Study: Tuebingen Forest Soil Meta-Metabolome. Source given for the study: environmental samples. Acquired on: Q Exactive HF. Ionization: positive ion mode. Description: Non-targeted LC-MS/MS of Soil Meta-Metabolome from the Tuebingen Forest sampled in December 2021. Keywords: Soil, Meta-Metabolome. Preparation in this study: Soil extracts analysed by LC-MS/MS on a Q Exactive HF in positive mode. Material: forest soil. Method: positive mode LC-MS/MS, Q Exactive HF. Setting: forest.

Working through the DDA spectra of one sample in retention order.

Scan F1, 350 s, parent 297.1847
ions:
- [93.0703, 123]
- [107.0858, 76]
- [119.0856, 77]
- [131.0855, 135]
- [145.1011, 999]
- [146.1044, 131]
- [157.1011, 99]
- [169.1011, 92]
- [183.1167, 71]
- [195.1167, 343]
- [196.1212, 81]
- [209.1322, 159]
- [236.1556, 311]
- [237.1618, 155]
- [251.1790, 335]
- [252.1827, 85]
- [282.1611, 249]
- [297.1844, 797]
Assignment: Ion formula C20H25O2+; adduct and structure open. Estimated probability 1.00.
Peak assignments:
93.0703 C7H9+
107.0858 C8H11+
119.0856 C9H11+
169.1011 C13H13+
183.1167 C14H15+
195.1167 C15H15+
209.1322 C16H17+ (loss of C4H8O2)
236.1556 C18H20+•
251.1790 C19H23+ (loss of CH2O2)
282.1611 C19H22O2+•
297.1844 C20H25O2+ precursor

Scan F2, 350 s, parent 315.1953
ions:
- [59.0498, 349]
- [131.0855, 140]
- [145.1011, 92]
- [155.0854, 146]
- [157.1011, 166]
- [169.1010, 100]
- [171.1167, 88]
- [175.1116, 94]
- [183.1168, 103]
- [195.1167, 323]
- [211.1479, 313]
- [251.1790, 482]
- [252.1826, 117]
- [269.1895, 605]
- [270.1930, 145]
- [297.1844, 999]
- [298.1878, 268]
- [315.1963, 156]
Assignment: Ion formula C20H27O3+; adduct and structure open. Estimated probability 1.00.
Peak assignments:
59.0498 C3H7O+
155.0854 C12H11+
169.1010 C13H13+
175.1116 C12H15O+
183.1168 C14H15+
195.1167 C15H15+
211.1479 C16H19+
251.1790 C19H23+ (loss of CH2O2 + H2O)
269.1895 C19H25O+ (loss of CH2O2)
297.1844 C20H25O2+ (loss of H2O)
315.1963 C20H27O3+ precursor
Possible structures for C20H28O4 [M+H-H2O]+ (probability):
CC(C)(O)c1ccc2c(c1)C(O)CC1C(C)(C(=O)O)CCCC21C: 0.16
something else: 0.84

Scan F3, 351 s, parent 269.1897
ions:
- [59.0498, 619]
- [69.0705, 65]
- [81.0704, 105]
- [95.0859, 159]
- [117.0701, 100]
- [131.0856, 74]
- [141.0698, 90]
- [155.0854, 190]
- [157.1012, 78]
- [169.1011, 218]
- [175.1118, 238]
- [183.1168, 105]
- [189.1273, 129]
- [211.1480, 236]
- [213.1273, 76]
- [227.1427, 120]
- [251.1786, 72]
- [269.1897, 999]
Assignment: Ion formula C19H25O+; adduct and structure open. Estimated probability 1.00.
Peak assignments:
59.0498 C3H7O+
69.0705 C5H9+
81.0704 C6H9+
95.0859 C7H11+
117.0701 C9H9+
141.0698 C11H9+
155.0854 C12H11+
169.1011 C13H13+
175.1118 C12H15O+ (loss of C7H10)
183.1168 C14H15+ (loss of C5H10O)
189.1273 C13H17O+ (loss of C6H8)
211.1480 C16H19+ (loss of C3H6O)
213.1273 C15H17O+ (loss of C4H8)
227.1427 C16H19O+ (loss of C3H6)
269.1897 C19H25O+ precursor
Possible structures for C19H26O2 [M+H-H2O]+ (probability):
CC(C)(O)c1ccc2c(c1)C=CC1C(C)(O)CCCC21C (in silico): 0.07
C=C1CCCC2(C)c3ccc(C(C)(C)O)cc3C(O)CC12 (in silico): 0.04
something else: 0.89

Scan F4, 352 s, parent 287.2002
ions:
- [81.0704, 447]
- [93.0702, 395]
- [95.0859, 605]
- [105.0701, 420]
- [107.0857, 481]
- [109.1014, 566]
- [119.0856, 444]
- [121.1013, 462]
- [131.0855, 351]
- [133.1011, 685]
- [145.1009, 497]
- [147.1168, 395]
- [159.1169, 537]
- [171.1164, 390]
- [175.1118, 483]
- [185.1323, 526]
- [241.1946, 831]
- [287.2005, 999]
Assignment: Ion formula C19H27O2+; adduct and structure open. Estimated probability 1.00.
Peak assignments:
81.0704 C6H9+
93.0702 C7H9+
95.0859 C7H11+
105.0701 C8H9+
107.0857 C8H11+
109.1014 C8H13+
119.0856 C9H11+
175.1118 C12H15O+
185.1323 C14H17+
241.1946 C18H25+ (loss of CH2O2)
287.2005 C19H27O2+ precursor

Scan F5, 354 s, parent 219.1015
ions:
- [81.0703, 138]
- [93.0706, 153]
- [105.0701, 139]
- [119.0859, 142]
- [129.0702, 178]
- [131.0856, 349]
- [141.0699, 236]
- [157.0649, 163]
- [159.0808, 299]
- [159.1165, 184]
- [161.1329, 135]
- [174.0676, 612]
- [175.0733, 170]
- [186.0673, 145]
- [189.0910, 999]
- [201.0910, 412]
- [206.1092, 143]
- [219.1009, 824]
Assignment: Ion formula C13H15O3+; adduct and structure open. Estimated probability 1.00.
Peak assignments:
81.0703 C6H9+
93.0706 C7H9+
105.0701 C8H9+
119.0859 C9H11+
129.0702 C10H9+ (loss of C3H6O3)
141.0699 C11H9+ (loss of C2H6O3)
157.0649 C11H9O+ (loss of C2H6O2)
159.0808 C11H11O+ (loss of C2H4O2)
174.0676 C11H10O2+•
186.0673 C12H10O2+•
189.0910 C12H13O2+ (loss of CH2O)
201.0910 C13H13O2+ (loss of H2O)
219.1009 C13H15O3+ precursor
